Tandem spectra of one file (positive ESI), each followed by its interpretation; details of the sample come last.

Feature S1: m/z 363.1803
363.180 100 precursor
345.170 72 C20H25O5+ (H2O lost)
327.160 30 C20H23O4+ (2 H2O lost)
317.175 34 C19H25O4+ (CH2O2 lost)
303.160 22 C18H23O4+ (C2H4O2 lost)
299.165 51 C19H23O3+ (CH2O2 + H2O lost)
285.149 22 C18H21O3+ (C2H6O3 lost)
281.154 22 C19H21O2+ (CH6O4 lost)
271.170 26 C18H23O2+ (C2H4O4 lost)
257.153 24
239.144 20 C17H19O+
229.122 20
181.086 90 C10H13O3+
173.073 30
165.091 54 C10H13O2+
163.112 22 C11H15O+
161.096 21 C11H13O+
159.117 21 C12H15+
157.101 25 C12H13+
145.101 22
137.096 20 C9H13O+
135.081 23 C9H11O+
121.101 19 C9H13+
119.086 21 C9H11+
109.065 20 C7H9O+
107.086 19 C8H11+
93.070 21 C7H9+
81.071 19 C6H9+
The ion is C20H27O6+. Likely class: Prenol lipids. Elutes at 7.0 min.

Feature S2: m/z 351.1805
351.180 61 precursor
334.172 46
333.170 100 C19H25O5+ (H2O lost)
316.162 37
315.159 72 C19H23O4+ (2 H2O lost)
305.175 43 C18H25O4+ (CH2O2 lost)
287.165 78 C18H23O3+ (CH2O2 + H2O lost)
273.149 41 C17H21O3+ (C2H6O3 lost)
269.154 48 C18H21O2+ (CH6O4 lost)
259.169 37
245.153 39 C16H21O2+
227.143 35 C16H19O+
213.128 37 C15H17O+
187.112 34 C13H15O+
171.117 48 C13H15+
161.096 33 C11H13O+
159.117 47 C12H15+
157.101 40 C12H13+
151.076 34 C9H11O2+
145.101 40
135.081 36 C9H11O+
133.101 36
123.081 46 C8H11O+
121.102 36 C9H13+
119.086 37 C9H11+
107.086 45 C8H11+
105.070 34 C8H9+
93.070 34 C7H9+
The ion is C19H27O6+. Elutes at 7.0 min.

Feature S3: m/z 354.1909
337.201 12
337.165 90 C18H25O6+ (NH3 lost)
337.128 15
319.191 21
319.155 100 C18H23O5+ (H2O + NH3 lost)
319.117 13
305.139 11 C17H21O5+ (CH7NO lost)
301.180 15
301.144 38 C18H21O4+ (2 H2O + NH3 lost)
291.160 55 C17H23O4+ (CH5NO2 lost)
283.134 11 C18H19O3+ (H9NO3 lost)
277.144 18 C16H21O4+ (C2H7NO2 lost)
273.185 11
273.149 53 C17H21O3+ (CH7NO3 lost)
259.133 23 C16H19O3+ (C2H9NO3 lost)
255.138 17 C17H19O2+ (CH9NO4 lost)
247.170 11 C16H23O2+
245.154 32 C16H21O2+
231.138 23 C15H19O2+
229.159 11 C16H21O+
227.143 15 C16H19O+
217.122 15 C14H17O2+
213.128 12 C15H17O+
185.133 12 C14H17+
145.101 10
133.101 12
119.086 11 C9H11+
107.086 10 C8H11+
Likely formula C18H24O6 ([M+NH4]+, ion C18H28NO6+). Elutes at 7.0 min.

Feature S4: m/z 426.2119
409.187 45 C21H29O8+ (NH3 lost)
391.216 28
391.178 100 C21H27O7+ (H2O + NH3 lost)
377.160 24 C20H25O7+ (CH7NO lost)
373.204 34
373.166 58 C21H25O6+ (2 H2O + NH3 lost)
363.183 42
359.152 20
355.153 21
349.167 22 C19H25O6+ (C2H7NO2 lost)
345.172 58
331.156 30 C19H23O5+ (C2H9NO3 lost)
327.161 36 C20H23O4+ (CH9NO4 lost)
317.176 20 C19H25O4+
313.146 26
303.161 20 C18H23O4+
299.166 27
285.150 30 C18H21O3+
257.154 17 C17H21O2+
171.117 17 C13H15+
147.081 17 C10H11O+
133.101 23
121.101 18 C9H13+
119.086 23 C9H11+
107.086 21 C8H11+
105.070 20 C8H9+
95.086 18 C7H11+
93.070 21 C7H9+
Likely formula C21H28O8 ([M+NH4]+, ion C21H32NO8+). Elutes at 7.0 min.

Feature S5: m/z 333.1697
333.170 100 precursor
315.160 69 C19H23O4+ (H2O lost)
315.123 23
297.149 34 C19H21O3+ (2 H2O lost)
287.164 56 C18H23O3+ (CH2O2 lost)
287.129 20 C17H19O4+ (C2H6O lost)
273.149 29 C17H21O3+ (C2H4O2 lost)
269.154 46 C18H21O2+ (CH2O2 + H2O lost)
255.138 26 C17H19O2+ (C2H6O3 lost)
241.122 25 C16H17O2+ (C3H8O3 lost)
227.143 27 C16H19O+
213.128 18 C15H17O+
199.112 21 C14H15O+
185.133 18 C14H17+
185.096 19 C13H13O+
183.117 18 C14H15+
171.117 30 C13H15+
159.117 18 C12H15+
157.101 26 C12H13+
145.101 18
143.086 21 C11H11+
133.101 21
121.102 18 C9H13+
119.086 22 C9H11+
109.065 19 C7H9O+
107.086 22 C8H11+
105.070 20 C8H9+
93.070 19 C7H9+
The ion is C19H25O5+. Elutes at 7.0 min.

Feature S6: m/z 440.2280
423.210 39
423.162 28
405.192 100 C22H29O7+ (H2O + NH3 lost)
405.151 36
387.180 82 C22H27O6+ (2 H2O + NH3 lost)
377.200 31
377.154 24
369.169 31
363.182 20 C20H27O6+ (C2H7NO2 lost)
359.186 64 C21H27O5+ (CH7NO3 lost)
359.148 23
345.170 35 C20H25O5+ (C2H9NO3 lost)
341.175 42 C21H25O4+ (CH9NO4 lost)
331.192 19 C20H27O4+
327.160 30 C20H23O4+
317.175 19 C19H25O4+
313.181 25 C20H25O3+
299.165 29 C19H23O3+
288.196 24 C18H26NO2+
171.117 21 C13H15+
159.080 19 C11H11O+
145.102 20
135.080 20 C9H11O+
133.101 19
119.086 21 C9H11+
109.065 20 C7H9O+
107.086 21 C8H11+
105.070 23 C8H9+
The ion is C22H34NO8+. Elutes at 7.0 min.

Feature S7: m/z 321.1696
321.170 100 precursor
303.199 28
303.159 83 C18H23O4+ (H2O lost)
285.149 39 C18H21O3+ (2 H2O lost)
275.165 42 C17H23O3+ (CH2O2 lost)
261.149 24 C16H21O3+ (C2H4O2 lost)
257.154 55 C17H21O2+ (CH2O2 + H2O lost)
243.138 30 C16H19O2+ (C2H6O3 lost)
229.158 22
229.123 20 C15H17O2+ (C3H8O3 lost)
215.143 28 C15H19O+
201.128 23 C14H17O+
187.112 19 C13H15O+
175.112 18 C12H15O+
173.133 19 C13H17+
173.096 22 C12H13O+
171.117 20 C13H15+
163.076 17 C10H11O2+
159.117 27 C12H15+
157.101 23 C12H13+
145.101 21
133.101 21
131.086 19 C10H11+
121.101 20 C9H13+
119.086 22 C9H11+
109.065 21 C7H9O+
107.086 18 C8H11+
105.070 17 C8H9+
The ion is C18H25O5+. Elutes at 7.0 min.

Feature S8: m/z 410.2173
393.192 65 C21H29O7+ (NH3 lost)
393.153 45
375.181 100 C21H27O6+ (H2O + NH3 lost)
375.142 43
361.166 16 C20H25O6+ (CH7NO lost)
357.170 55 C21H25O5+ (2 H2O + NH3 lost)
357.132 17
347.186 47 C20H27O5+ (CH5NO2 lost)
347.148 29
343.155 16 C20H23O5+ (CH9NO2 lost)
339.159 19 C21H23O4+ (H9NO3 lost)
333.170 27 C19H25O5+ (C2H7NO2 lost)
329.175 60 C20H25O4+ (CH7NO3 lost)
329.138 23
315.160 30 C19H23O4+ (C2H9NO3 lost)
311.165 30 C20H23O3+ (CH9NO4 lost)
301.180 19 C19H25O3+
301.144 17 C18H21O4+
297.149 20 C19H21O3+
283.169 22 C19H23O2+
269.154 25 C18H21O2+
255.138 16
241.123 16
173.096 16 C12H13O+
161.096 17 C11H13O+
157.101 16 C12H13+
119.086 17 C9H11+
95.086 17 C7H11+
Likely formula C21H28O7 ([M+NH4]+, ion C21H32NO7+). Elutes at 7.0 min.

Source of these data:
Source given for the study: environmental samples
Instrument: Q Exactive
Preparation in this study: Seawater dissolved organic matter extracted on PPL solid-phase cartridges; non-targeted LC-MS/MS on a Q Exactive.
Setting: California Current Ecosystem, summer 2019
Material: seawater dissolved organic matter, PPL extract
Extract: PPL solid-phase extraction
Title: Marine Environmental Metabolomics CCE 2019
